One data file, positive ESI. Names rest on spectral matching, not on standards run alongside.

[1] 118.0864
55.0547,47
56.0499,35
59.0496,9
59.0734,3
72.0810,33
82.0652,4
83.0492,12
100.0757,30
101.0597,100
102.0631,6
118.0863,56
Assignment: Tentative: 5-aminopentanoate (C5H11NO2, [M+H]+), NCCCCC(=O)O, or a close isomer. Could also be 3-Amino-2,2-dimethylpropanoic acid (CC(C)(CN)C(=O)O). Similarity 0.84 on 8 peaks. RT 0.6 min.

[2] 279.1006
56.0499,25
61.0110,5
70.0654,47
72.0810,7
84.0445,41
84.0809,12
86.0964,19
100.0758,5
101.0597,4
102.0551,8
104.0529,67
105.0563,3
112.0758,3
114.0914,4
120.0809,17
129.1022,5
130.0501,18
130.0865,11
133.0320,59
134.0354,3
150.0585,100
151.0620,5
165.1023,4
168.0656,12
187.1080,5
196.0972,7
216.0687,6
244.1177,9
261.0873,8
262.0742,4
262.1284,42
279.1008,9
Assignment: C10H18N2O5S, [M+H]+: gamma-Glutamylmethionine or an isomer (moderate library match). CSCCC(NC(=O)CCC(N)C(=O)O)C(=O)O. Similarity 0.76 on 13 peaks. RT 0.5 min.

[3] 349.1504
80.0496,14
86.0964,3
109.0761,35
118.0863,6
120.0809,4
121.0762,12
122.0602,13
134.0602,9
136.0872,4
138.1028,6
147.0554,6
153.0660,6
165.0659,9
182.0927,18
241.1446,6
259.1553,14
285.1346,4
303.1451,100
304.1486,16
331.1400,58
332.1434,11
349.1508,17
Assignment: Ion formula probably C16H21N4O5+. RT 0.5 min.

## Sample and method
Sample origin: Homo sapiens
Acquired on: Q Exactive
Study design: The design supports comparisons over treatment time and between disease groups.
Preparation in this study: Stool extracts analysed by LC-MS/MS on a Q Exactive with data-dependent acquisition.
Material: feces
Time: week 0
Clinical group: inflammatory bowel disease
Title: Untargeted Metabolomics Samples UCSD
Keywords: untargeted metabolomics, LCMS
Repository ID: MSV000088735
